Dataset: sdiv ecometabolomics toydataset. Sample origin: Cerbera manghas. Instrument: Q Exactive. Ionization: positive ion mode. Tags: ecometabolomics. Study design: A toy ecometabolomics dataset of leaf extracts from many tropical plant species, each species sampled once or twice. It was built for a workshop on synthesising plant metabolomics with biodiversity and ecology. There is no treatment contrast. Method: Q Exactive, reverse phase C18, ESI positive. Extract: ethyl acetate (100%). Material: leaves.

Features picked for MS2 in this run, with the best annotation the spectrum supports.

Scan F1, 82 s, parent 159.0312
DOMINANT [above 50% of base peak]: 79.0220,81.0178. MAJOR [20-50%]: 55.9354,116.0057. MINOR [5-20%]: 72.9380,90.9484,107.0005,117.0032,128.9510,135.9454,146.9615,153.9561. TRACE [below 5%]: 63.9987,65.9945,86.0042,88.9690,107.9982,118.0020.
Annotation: Not annotated.

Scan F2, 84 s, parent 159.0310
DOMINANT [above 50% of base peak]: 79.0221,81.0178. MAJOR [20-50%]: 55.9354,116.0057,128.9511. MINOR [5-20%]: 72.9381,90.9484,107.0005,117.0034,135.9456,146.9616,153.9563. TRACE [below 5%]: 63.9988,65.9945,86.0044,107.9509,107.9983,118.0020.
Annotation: Unknown.

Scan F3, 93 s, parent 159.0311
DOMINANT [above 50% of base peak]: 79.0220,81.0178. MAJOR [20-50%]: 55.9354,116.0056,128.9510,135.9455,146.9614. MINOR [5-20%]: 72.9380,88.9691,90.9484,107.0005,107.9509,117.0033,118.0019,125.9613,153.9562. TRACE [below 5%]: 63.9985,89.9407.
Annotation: No annotation.

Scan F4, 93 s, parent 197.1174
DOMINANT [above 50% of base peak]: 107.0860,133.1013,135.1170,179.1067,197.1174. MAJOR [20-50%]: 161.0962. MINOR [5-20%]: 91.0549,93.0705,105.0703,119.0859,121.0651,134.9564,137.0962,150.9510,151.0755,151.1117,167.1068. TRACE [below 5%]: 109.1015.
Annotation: Level 2: Loliolide | C11H16O3 | [M+H]+ | CC1(C)CC(O)CC2(C)OC(=O)C=C12.
Peak formulas, by exact mass: 91.0549: C7H7+ loss of C4H10O3 | 93.0705: C7H9+ loss of C4H8O3 | 105.0703: C8H9+ loss of C3H8O3 | 107.0860: C8H11+ loss of C3H6O3 | 109.1015: C8H13+ loss of C3H4O3 | 119.0859: C9H11+ loss of C2H6O3 | 121.0651: C8H9O+ loss of C3H8O2 | 137.0962: C9H13O+ loss of C2H4O2 | 151.0755: C9H11O2+ loss of C2H6O | 151.1117: C10H15O+ loss of CH2O2 | 161.0962: C11H13O+ loss of 2 H2O | 179.1067: C11H15O2+ loss of H2O | 197.1174: C11H17O3+ precursor

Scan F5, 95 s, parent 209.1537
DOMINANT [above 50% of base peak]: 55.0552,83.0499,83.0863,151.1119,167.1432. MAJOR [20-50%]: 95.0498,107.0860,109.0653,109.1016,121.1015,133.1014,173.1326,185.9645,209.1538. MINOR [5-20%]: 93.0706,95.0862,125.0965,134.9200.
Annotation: The ion is C13H21O2+.
Peak formulas, by exact mass: 55.0552: C4H7+ loss of C9H14O2 | 83.0499: C5H7O+ loss of C8H14O | 83.0863: C6H11+ loss of C7H10O2 | 93.0706: C7H9+ loss of C6H12O2 | 95.0498: C6H7O+ loss of C7H14O | 95.0862: C7H11+ loss of C6H10O2 | 107.0860: C8H11+ loss of C5H10O2 | 109.0653: C7H9O+ loss of C6H12O | 109.1016: C8H13+ loss of C5H8O2 | 125.0965: C8H13O+ loss of C5H8O | 151.1119: C10H15O+ loss of C3H6O | 167.1432: C11H19O+ loss of C2H2O | 173.1326: C13H17+ loss of 2 H2O | 209.1538: C13H21O2+ precursor

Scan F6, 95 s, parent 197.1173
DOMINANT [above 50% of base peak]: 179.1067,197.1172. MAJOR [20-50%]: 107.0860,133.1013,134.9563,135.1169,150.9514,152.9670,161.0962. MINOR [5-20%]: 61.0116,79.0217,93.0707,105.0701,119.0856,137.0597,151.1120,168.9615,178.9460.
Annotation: Level 3: C11H16O3 | [M+H]+ | Loliolide or isomer | CC1(C)CC(O)CC2(C)OC(=O)C=C12.
Peak formulas, by exact mass: 93.0707: C7H9+ loss of C4H8O3 | 105.0701: C8H9+ loss of C3H8O3 | 107.0860: C8H11+ loss of C3H6O3 | 119.0856: C9H11+ loss of C2H6O3 | 137.0597: C8H9O2+ loss of C3H8O | 151.1120: C10H15O+ loss of CH2O2 | 161.0962: C11H13O+ loss of 2 H2O | 179.1067: C11H15O2+ loss of H2O | 197.1172: C11H17O3+ precursor

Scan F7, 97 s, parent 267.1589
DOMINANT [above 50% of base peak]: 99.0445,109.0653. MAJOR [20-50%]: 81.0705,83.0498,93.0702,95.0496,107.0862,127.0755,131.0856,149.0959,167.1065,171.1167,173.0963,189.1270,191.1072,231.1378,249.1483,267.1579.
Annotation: The ion is C15H23O4+.
Peak formulas, by exact mass: 81.0705: C6H9+ loss of C9H14O4 | 83.0498: C5H7O+ loss of C10H16O3 | 93.0702: C7H9+ loss of C8H14O4 | 95.0496: C6H7O+ loss of C9H16O3 | 99.0445: C5H7O2+ loss of C10H16O2 | 107.0862: C8H11+ loss of C7H12O4 | 109.0653: C7H9O+ loss of C8H14O3 | 127.0755: C7H11O2+ loss of C8H12O2 | 131.0856: C10H11+ loss of C5H12O4 | 149.0959: C10H13O+ loss of C5H10O3 | 167.1065: C10H15O2+ loss of C5H8O2 | 171.1167: C13H15+ loss of C2H8O4 | 173.0963: C12H13O+ loss of C3H10O3 | 189.1270: C13H17O+ loss of C2H6O3 | 191.1072: C12H15O2+ loss of C3H8O2 | 231.1378: C15H19O2+ loss of 2 H2O | 249.1483: C15H21O3+ loss of H2O | 267.1579: C15H23O4+ precursor

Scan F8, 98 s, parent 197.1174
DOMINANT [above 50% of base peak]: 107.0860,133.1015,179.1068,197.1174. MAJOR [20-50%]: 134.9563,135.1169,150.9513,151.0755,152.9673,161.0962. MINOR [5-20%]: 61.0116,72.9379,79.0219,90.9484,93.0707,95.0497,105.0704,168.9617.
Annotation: Tentative: Loliolide (C11H16O3, [M+H]+), CC1(C)CC(O)CC2(C)OC(=O)C=C12, or a close isomer.
Peak formulas, by exact mass: 93.0707: C7H9+ loss of C4H8O3 | 95.0497: C6H7O+ loss of C5H10O2 | 105.0704: C8H9+ loss of C3H8O3 | 107.0860: C8H11+ loss of C3H6O3 | 151.0755: C9H11O2+ loss of C2H6O | 161.0962: C11H13O+ loss of 2 H2O | 179.1068: C11H15O2+ loss of H2O | 197.1174: C11H17O3+ precursor

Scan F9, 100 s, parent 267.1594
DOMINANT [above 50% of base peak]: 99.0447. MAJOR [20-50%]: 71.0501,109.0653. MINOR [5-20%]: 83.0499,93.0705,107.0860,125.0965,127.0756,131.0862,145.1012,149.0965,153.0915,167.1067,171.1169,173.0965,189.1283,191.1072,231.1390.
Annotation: The ion is C15H23O4+.
Peak formulas, by exact mass: 71.0501: C4H7O+ loss of C11H16O3 | 83.0499: C5H7O+ loss of C10H16O3 | 93.0705: C7H9+ loss of C8H14O4 | 99.0447: C5H7O2+ loss of C10H16O2 | 107.0860: C8H11+ loss of C7H12O4 | 109.0653: C7H9O+ loss of C8H14O3 | 125.0965: C8H13O+ loss of C7H10O3 | 127.0756: C7H11O2+ loss of C8H12O2 | 131.0862: C10H11+ loss of C5H12O4 | 149.0965: C10H13O+ loss of C5H10O3 | 153.0915: C9H13O2+ loss of C6H10O2 | 167.1067: C10H15O2+ loss of C5H8O2 | 171.1169: C13H15+ loss of C2H8O4 | 173.0965: C12H13O+ loss of C3H10O3 | 189.1283: C13H17O+ loss of C2H6O3 | 191.1072: C12H15O2+ loss of C3H8O2 | 231.1390: C15H19O2+ loss of 2 H2O

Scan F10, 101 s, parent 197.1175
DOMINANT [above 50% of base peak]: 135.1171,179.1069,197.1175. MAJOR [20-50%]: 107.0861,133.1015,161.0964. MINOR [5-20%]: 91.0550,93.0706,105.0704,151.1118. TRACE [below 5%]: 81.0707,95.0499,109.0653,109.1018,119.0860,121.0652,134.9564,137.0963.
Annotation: C11H16O3, seen as [M+H]+. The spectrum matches Loliolide, C1(C)(C)CC(O)CC2(C)OC(=O)C=C12 (MSI level 2).
Peak formulas, by exact mass: 81.0707: C6H9+ loss of C5H8O3 | 91.0550: C7H7+ loss of C4H10O3 | 93.0706: C7H9+ loss of C4H8O3 | 95.0499: C6H7O+ loss of C5H10O2 | 105.0704: C8H9+ loss of C3H8O3 | 107.0861: C8H11+ loss of C3H6O3 | 109.0653: C7H9O+ loss of C4H8O2 | 109.1018: C8H13+ loss of C3H4O3 | 119.0860: C9H11+ loss of C2H6O3 | 121.0652: C8H9O+ loss of C3H8O2 | 137.0963: C9H13O+ loss of C2H4O2 | 151.1118: C10H15O+ loss of CH2O2 | 161.0964: C11H13O+ loss of 2 H2O | 179.1069: C11H15O2+ loss of H2O | 197.1175: C11H17O3+ precursor

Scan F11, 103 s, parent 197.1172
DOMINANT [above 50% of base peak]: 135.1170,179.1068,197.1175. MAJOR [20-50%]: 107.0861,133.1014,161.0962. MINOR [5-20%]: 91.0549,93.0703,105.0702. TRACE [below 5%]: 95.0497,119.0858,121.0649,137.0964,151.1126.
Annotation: Loliolide, C11H16O3, [M+H]+, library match (level 2). SMILES CC1(C)CC(O)CC2(C)OC(=O)C=C12.
Peak formulas, by exact mass: 91.0549: C7H7+ loss of C4H10O3 | 93.0703: C7H9+ loss of C4H8O3 | 95.0497: C6H7O+ loss of C5H10O2 | 105.0702: C8H9+ loss of C3H8O3 | 107.0861: C8H11+ loss of C3H6O3 | 119.0858: C9H11+ loss of C2H6O3 | 121.0649: C8H9O+ loss of C3H8O2 | 137.0964: C9H13O+ loss of C2H4O2 | 151.1126: C10H15O+ loss of CH2O2 | 161.0962: C11H13O+ loss of 2 H2O | 179.1068: C11H15O2+ loss of H2O | 197.1175: C11H17O3+ precursor

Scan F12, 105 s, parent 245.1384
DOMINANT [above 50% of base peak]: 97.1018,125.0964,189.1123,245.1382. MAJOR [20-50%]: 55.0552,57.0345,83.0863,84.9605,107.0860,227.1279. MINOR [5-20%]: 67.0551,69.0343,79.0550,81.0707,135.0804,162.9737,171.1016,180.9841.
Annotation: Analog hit: Diethyl 2-methyl-3-oxosuccinate | CCOC(=O)C(=O)C(C)C(=O)OCC | [M+H]+ | delta +42.0470 | +C3H6. Likely C12H20O5, observed as [M+H]+. The link is tentative.
Peak formulas, by exact mass: 55.0552: C4H7+ loss of C8H14O5 | 57.0345: C3H5O+ loss of C9H16O4 | 67.0551: C5H7+ loss of C7H14O5 | 69.0343: C4H5O+ loss of C8H16O4 | 79.0550: C6H7+ loss of C6H14O5 | 81.0707: C6H9+ loss of C6H12O5 | 83.0863: C6H11+ loss of C6H10O5 | 97.1018: C7H13+ loss of C5H8O5 | 107.0860: C8H11+ loss of C4H10O5 | 125.0964: C8H13O+ loss of C4H8O4 | 135.0804: C9H11O+ loss of C3H10O4 | 171.1016: C9H15O3+ loss of C3H6O2 | 189.1123: C9H17O4+ loss of C3H4O | 245.1382: C12H21O5+ precursor

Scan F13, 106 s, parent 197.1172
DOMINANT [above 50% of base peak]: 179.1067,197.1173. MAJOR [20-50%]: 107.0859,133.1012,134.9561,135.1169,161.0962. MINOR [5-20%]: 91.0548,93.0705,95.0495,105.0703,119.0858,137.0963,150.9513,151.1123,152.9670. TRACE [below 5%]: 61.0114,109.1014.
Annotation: Level 2: Loliolide | C11H16O3 | [M+H]+ | CC1(C)CC(O)CC2(C)OC(=O)C=C12.
Peak formulas, by exact mass: 91.0548: C7H7+ loss of C4H10O3 | 93.0705: C7H9+ loss of C4H8O3 | 95.0495: C6H7O+ loss of C5H10O2 | 105.0703: C8H9+ loss of C3H8O3 | 107.0859: C8H11+ loss of C3H6O3 | 109.1014: C8H13+ loss of C3H4O3 | 119.0858: C9H11+ loss of C2H6O3 | 137.0963: C9H13O+ loss of C2H4O2 | 151.1123: C10H15O+ loss of CH2O2 | 161.0962: C11H13O+ loss of 2 H2O | 179.1067: C11H15O2+ loss of H2O | 197.1173: C11H17O3+ precursor

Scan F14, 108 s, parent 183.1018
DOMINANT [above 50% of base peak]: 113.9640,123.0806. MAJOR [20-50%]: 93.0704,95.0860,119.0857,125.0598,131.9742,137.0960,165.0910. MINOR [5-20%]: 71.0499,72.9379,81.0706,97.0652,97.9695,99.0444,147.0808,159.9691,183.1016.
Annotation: The ion is C10H15O3+.
Peak formulas, by exact mass: 71.0499: C4H7O+ loss of C6H8O2 | 81.0706: C6H9+ loss of C4H6O3 | 93.0704: C7H9+ loss of C3H6O3 | 95.0860: C7H11+ loss of C3H4O3 | 97.0652: C6H9O+ loss of C4H6O2 | 99.0444: C5H7O2+ loss of C5H8O | 119.0857: C9H11+ loss of CH2O2 + H2O | 123.0806: C8H11O+ loss of C2H4O2 | 125.0598: C7H9O2+ loss of C3H6O | 137.0960: C9H13O+ loss of CH2O2 | 147.0808: C10H11O+ loss of 2 H2O | 165.0910: C10H13O2+ loss of H2O | 183.1016: C10H15O3+ precursor

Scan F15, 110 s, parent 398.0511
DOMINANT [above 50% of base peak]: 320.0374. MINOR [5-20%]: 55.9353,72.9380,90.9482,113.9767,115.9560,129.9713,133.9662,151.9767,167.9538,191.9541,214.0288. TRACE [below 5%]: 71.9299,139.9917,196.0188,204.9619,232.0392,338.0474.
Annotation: Unknown.

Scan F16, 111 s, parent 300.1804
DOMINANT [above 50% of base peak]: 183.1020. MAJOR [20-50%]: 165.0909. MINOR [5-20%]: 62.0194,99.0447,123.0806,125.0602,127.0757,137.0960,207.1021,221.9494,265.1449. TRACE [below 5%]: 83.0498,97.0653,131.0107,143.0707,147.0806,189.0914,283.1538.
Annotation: Ion C15H26NO5+, likely [M+NH4]+ of C15H22O5; structure open.
Peak formulas, by exact mass: 99.0447: C5H7O2+ | 123.0806: C8H11O+ loss of C7H15NO4 | 125.0602: C7H9O2+ loss of C8H17NO3 | 127.0757: C7H11O2+ loss of C8H15NO3 | 137.0960: C9H13O+ loss of C6H13NO4 | 147.0806: C10H11O+ loss of C5H15NO4 | 165.0909: C10H13O2+ loss of C5H13NO3 | 183.1020: C10H15O3+ loss of C5H11NO2 | 207.1021: C12H15O3+ loss of C3H11NO2 | 265.1449: C15H21O4+ loss of H2O + NH3

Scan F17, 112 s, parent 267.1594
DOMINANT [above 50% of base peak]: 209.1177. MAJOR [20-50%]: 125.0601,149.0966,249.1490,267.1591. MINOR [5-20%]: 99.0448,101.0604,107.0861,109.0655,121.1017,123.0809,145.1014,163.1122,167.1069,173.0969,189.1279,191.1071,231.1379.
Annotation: The ion is C15H23O4+.
Peak formulas, by exact mass: 99.0448: C5H7O2+ loss of C10H16O2 | 101.0604: C5H9O2+ loss of C10H14O2 | 107.0861: C8H11+ loss of C7H12O4 | 109.0655: C7H9O+ loss of C8H14O3 | 123.0809: C8H11O+ loss of C7H12O3 | 125.0601: C7H9O2+ loss of C8H14O2 | 149.0966: C10H13O+ loss of C5H10O3 | 163.1122: C11H15O+ loss of C4H8O3 | 167.1069: C10H15O2+ loss of C5H8O2 | 173.0969: C12H13O+ loss of C3H10O3 | 189.1279: C13H17O+ loss of C2H6O3 | 191.1071: C12H15O2+ loss of C3H8O2 | 209.1177: C12H17O3+ loss of C3H6O | 231.1379: C15H19O2+ loss of 2 H2O | 249.1490: C15H21O3+ loss of H2O | 267.1591: C15H23O4+ precursor

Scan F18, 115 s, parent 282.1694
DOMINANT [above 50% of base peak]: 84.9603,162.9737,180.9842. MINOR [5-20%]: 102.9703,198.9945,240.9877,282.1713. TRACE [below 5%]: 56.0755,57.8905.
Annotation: Unknown.

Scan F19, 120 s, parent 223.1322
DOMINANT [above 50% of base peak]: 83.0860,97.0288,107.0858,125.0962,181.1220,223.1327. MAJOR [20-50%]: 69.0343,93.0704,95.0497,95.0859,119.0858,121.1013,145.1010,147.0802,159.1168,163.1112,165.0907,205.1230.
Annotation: The ion is C13H19O3+.
Peak formulas, by exact mass: 69.0343: C4H5O+ loss of C9H14O2 | 83.0860: C6H11+ loss of C7H8O3 | 93.0704: C7H9+ loss of C6H10O3 | 95.0497: C6H7O+ loss of C7H12O2 | 95.0859: C7H11+ loss of C6H8O3 | 97.0288: C5H5O2+ loss of C8H14O | 107.0858: C8H11+ loss of C5H8O3 | 119.0858: C9H11+ loss of C4H8O3 | 125.0962: C8H13O+ loss of C5H6O2 | 147.0802: C10H11O+ loss of C3H8O2 | 159.1168: C12H15+ loss of CH2O2 + H2O | 163.1112: C11H15O+ loss of C2H4O2 | 165.0907: C10H13O2+ loss of C3H6O | 181.1220: C11H17O2+ loss of C2H2O | 205.1230: C13H17O2+ loss of H2O | 223.1327: C13H19O3+ precursor

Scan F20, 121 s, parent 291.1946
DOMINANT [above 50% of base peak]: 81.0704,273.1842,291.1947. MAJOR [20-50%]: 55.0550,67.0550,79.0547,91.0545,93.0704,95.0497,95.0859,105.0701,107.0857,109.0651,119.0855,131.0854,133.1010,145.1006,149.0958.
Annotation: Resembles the [M+H-2H2O]+ spectrum of FA 18:2;O3 (m/z 293.2111); the precursor differs by -H2. That gives C18H27O3+. Treat the relationship as a lead only.
Peak formulas, by exact mass: 55.0550: C4H7+ | 67.0550: C5H7+ | 79.0547: C6H7+ | 81.0704: C6H9+ | 91.0545: C7H7+ | 93.0704: C7H9+ loss of C11H18O3 | 95.0497: C6H7O+ loss of C12H20O2 | 95.0859: C7H11+ loss of C11H16O3 | 105.0701: C8H9+ loss of C10H18O3 | 107.0857: C8H11+ loss of C10H16O3 | 109.0651: C7H9O+ loss of C11H18O2 | 119.0855: C9H11+ loss of C9H16O3 | 131.0854: C10H11+ loss of C8H16O3 | 149.0958: C10H13O+ loss of C8H14O2 | 273.1842: C18H25O2+ loss of H2O | 291.1947: C18H27O3+ precursor

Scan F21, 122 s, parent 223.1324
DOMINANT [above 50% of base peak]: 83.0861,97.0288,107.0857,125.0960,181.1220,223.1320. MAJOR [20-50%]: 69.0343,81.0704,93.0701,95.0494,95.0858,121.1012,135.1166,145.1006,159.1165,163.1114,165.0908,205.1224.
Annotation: The ion is C13H19O3+.
Peak formulas, by exact mass: 69.0343: C4H5O+ loss of C9H14O2 | 81.0704: C6H9+ loss of C7H10O3 | 83.0861: C6H11+ loss of C7H8O3 | 93.0701: C7H9+ loss of C6H10O3 | 95.0494: C6H7O+ loss of C7H12O2 | 95.0858: C7H11+ loss of C6H8O3 | 97.0288: C5H5O2+ loss of C8H14O | 107.0857: C8H11+ loss of C5H8O3 | 125.0960: C8H13O+ loss of C5H6O2 | 159.1165: C12H15+ loss of CH2O2 + H2O | 163.1114: C11H15O+ loss of C2H4O2 | 165.0908: C10H13O2+ loss of C3H6O | 181.1220: C11H17O2+ loss of C2H2O | 205.1224: C13H17O2+ loss of H2O | 223.1320: C13H19O3+ precursor

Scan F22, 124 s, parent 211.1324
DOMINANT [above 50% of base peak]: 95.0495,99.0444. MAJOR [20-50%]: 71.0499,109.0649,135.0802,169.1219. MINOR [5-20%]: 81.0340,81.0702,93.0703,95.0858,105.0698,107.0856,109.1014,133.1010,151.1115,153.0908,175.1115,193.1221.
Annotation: Level 3: related to the [M+H-H2O]+ ion of 4-[(1S,2R,4S)-1,2,4-trihydroxy-2,6,6-trimethylcyclohexyl]but-3-en-2-one, CC(=O)C=CC1(O)C(C)(C)CC(O)CC1(C)O, with -CH2 (-14.0157 Da). That gives C12H19O3+. Treat the relationship as a lead only.
Peak formulas, by exact mass: 71.0499: C4H7O+ loss of C8H12O2 | 81.0340: C5H5O+ loss of C7H14O2 | 81.0702: C6H9+ loss of C6H10O3 | 93.0703: C7H9+ loss of C5H10O3 | 95.0495: C6H7O+ loss of C6H12O2 | 95.0858: C7H11+ loss of C5H8O3 | 99.0444: C5H7O2+ loss of C7H12O | 105.0698: C8H9+ loss of C4H10O3 | 107.0856: C8H11+ loss of C4H8O3 | 109.0649: C7H9O+ loss of C5H10O2 | 109.1014: C8H13+ loss of C4H6O3 | 135.0802: C9H11O+ loss of C3H8O2 | 151.1115: C10H15O+ loss of C2H4O2 | 153.0908: C9H13O2+ loss of C3H6O | 169.1219: C10H17O2+ loss of C2H2O | 193.1221: C12H17O2+ loss of H2O

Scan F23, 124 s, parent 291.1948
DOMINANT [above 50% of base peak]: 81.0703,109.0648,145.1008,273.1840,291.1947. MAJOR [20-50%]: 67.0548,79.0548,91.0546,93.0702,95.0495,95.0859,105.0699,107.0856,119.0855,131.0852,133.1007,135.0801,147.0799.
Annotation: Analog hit: FA 18:3;O2 | [M+H-H2O]+ | delta -2.0157 | -H2. Ion formula C18H27O3+. The scaffold is a hypothesis.
Peak formulas, by exact mass: 67.0548: C5H7+ | 79.0548: C6H7+ | 81.0703: C6H9+ | 91.0546: C7H7+ | 93.0702: C7H9+ loss of C11H18O3 | 95.0495: C6H7O+ loss of C12H20O2 | 95.0859: C7H11+ loss of C11H16O3 | 105.0699: C8H9+ loss of C10H18O3 | 107.0856: C8H11+ loss of C10H16O3 | 109.0648: C7H9O+ loss of C11H18O2 | 119.0855: C9H11+ loss of C9H16O3 | 131.0852: C10H11+ loss of C8H16O3 | 135.0801: C9H11O+ loss of C9H16O2 | 147.0799: C10H11O+ loss of C8H16O2 | 273.1840: C18H25O2+ loss of H2O | 291.1947: C18H27O3+ precursor

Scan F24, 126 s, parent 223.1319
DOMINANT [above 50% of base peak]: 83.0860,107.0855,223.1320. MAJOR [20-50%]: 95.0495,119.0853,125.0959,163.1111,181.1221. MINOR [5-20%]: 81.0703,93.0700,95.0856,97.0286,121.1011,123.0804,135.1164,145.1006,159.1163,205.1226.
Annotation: The ion is C13H19O3+.
Peak formulas, by exact mass: 81.0703: C6H9+ loss of C7H10O3 | 83.0860: C6H11+ loss of C7H8O3 | 93.0700: C7H9+ loss of C6H10O3 | 95.0495: C6H7O+ loss of C7H12O2 | 95.0856: C7H11+ loss of C6H8O3 | 97.0286: C5H5O2+ loss of C8H14O | 107.0855: C8H11+ loss of C5H8O3 | 119.0853: C9H11+ loss of C4H8O3 | 123.0804: C8H11O+ loss of C5H8O2 | 125.0959: C8H13O+ loss of C5H6O2 | 159.1163: C12H15+ loss of CH2O2 + H2O | 181.1221: C11H17O2+ loss of C2H2O | 205.1226: C13H17O2+ loss of H2O | 223.1320: C13H19O3+ precursor

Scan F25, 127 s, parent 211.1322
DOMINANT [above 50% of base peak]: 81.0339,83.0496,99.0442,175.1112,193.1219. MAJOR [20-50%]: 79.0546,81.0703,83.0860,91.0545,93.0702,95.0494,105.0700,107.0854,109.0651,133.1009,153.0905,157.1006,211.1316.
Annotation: The ion is C12H19O3+.
Peak formulas, by exact mass: 79.0546: C6H7+ loss of C6H12O3 | 81.0339: C5H5O+ loss of C7H14O2 | 81.0703: C6H9+ loss of C6H10O3 | 83.0496: C5H7O+ loss of C7H12O2 | 83.0860: C6H11+ loss of C6H8O3 | 91.0545: C7H7+ loss of C5H12O3 | 93.0702: C7H9+ loss of C5H10O3 | 95.0494: C6H7O+ loss of C6H12O2 | 99.0442: C5H7O2+ loss of C7H12O | 105.0700: C8H9+ loss of C4H10O3 | 107.0854: C8H11+ loss of C4H8O3 | 109.0651: C7H9O+ loss of C5H10O2 | 153.0905: C9H13O2+ loss of C3H6O | 157.1006: C12H13+ loss of 3 H2O | 175.1112: C12H15O+ loss of 2 H2O | 193.1219: C12H17O2+ loss of H2O | 211.1316: C12H19O3+ precursor

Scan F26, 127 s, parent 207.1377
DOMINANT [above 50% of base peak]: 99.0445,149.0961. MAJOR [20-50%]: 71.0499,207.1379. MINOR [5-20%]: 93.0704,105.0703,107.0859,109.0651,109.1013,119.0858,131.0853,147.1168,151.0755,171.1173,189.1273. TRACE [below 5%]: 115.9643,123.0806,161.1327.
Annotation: The ion is C13H19O2+.
Peak formulas, by exact mass: 71.0499: C4H7O+ loss of C9H12O | 93.0704: C7H9+ loss of C6H10O2 | 99.0445: C5H7O2+ loss of C8H12 | 105.0703: C8H9+ loss of C5H10O2 | 107.0859: C8H11+ loss of C5H8O2 | 109.0651: C7H9O+ loss of C6H10O | 109.1013: C8H13+ loss of C5H6O2 | 119.0858: C9H11+ loss of C4H8O2 | 123.0806: C8H11O+ loss of C5H8O | 131.0853: C10H11+ loss of C3H8O2 | 149.0961: C10H13O+ loss of C3H6O | 151.0755: C9H11O2+ loss of C4H8 | 161.1327: C12H17+ loss of CH2O2 | 171.1173: C13H15+ loss of 2 H2O | 189.1273: C13H17O+ loss of H2O | 207.1379: C13H19O2+ precursor

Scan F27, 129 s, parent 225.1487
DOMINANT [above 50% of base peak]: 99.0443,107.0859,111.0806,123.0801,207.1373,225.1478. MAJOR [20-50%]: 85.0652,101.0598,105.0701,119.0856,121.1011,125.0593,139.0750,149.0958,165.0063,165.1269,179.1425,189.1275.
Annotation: Ion C13H21O3+, likely [M+H]+ of C13H20O3; structure open.
Peak formulas, by exact mass: 85.0652: C5H9O+ loss of C8H12O2 | 99.0443: C5H7O2+ loss of C8H14O | 101.0598: C5H9O2+ loss of C8H12O | 105.0701: C8H9+ loss of C5H12O3 | 107.0859: C8H11+ loss of C5H10O3 | 111.0806: C7H11O+ loss of C6H10O2 | 119.0856: C9H11+ loss of C4H10O3 | 123.0801: C8H11O+ loss of C5H10O2 | 125.0593: C7H9O2+ loss of C6H12O | 139.0750: C8H11O2+ loss of C5H10O | 149.0958: C10H13O+ loss of C3H8O2 | 165.1269: C11H17O+ loss of C2H4O2 | 179.1425: C12H19O+ loss of CH2O2 | 189.1275: C13H17O+ loss of 2 H2O | 207.1373: C13H19O2+ loss of H2O | 225.1478: C13H21O3+ precursor

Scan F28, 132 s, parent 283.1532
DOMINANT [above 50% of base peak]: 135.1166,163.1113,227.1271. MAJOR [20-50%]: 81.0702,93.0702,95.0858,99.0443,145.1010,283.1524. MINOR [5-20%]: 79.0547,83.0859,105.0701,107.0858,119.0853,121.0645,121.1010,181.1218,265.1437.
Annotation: Ion C15H23O5+, likely [M+H]+ of C15H22O5; structure open.
Peak formulas, by exact mass: 79.0547: C6H7+ | 81.0702: C6H9+ | 83.0859: C6H11+ | 93.0702: C7H9+ loss of C8H14O5 | 95.0858: C7H11+ loss of C8H12O5 | 99.0443: C5H7O2+ loss of C10H16O3 | 105.0701: C8H9+ loss of C7H14O5 | 107.0858: C8H11+ loss of C7H12O5 | 119.0853: C9H11+ loss of C6H12O5 | 121.0645: C8H9O+ loss of C7H14O4 | 163.1113: C11H15O+ loss of C4H8O4 | 181.1218: C11H17O2+ loss of C4H6O3 | 227.1271: C12H19O4+ loss of C3H4O | 265.1437: C15H21O4+ loss of H2O | 283.1524: C15H23O5+ precursor

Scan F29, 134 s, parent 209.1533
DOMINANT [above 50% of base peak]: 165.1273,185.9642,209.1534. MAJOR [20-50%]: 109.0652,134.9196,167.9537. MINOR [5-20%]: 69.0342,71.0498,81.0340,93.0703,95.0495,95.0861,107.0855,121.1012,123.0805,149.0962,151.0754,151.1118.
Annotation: The ion is C13H21O2+.
Peak formulas, by exact mass: 69.0342: C4H5O+ loss of C9H16O | 71.0498: C4H7O+ loss of C9H14O | 81.0340: C5H5O+ loss of C8H16O | 93.0703: C7H9+ loss of C6H12O2 | 95.0495: C6H7O+ loss of C7H14O | 95.0861: C7H11+ loss of C6H10O2 | 107.0855: C8H11+ loss of C5H10O2 | 109.0652: C7H9O+ loss of C6H12O | 123.0805: C8H11O+ loss of C5H10O | 149.0962: C10H13O+ loss of C3H8O | 151.0754: C9H11O2+ loss of C4H10 | 151.1118: C10H15O+ loss of C3H6O | 165.1273: C11H17O+ loss of C2H4O | 209.1534: C13H21O2+ precursor
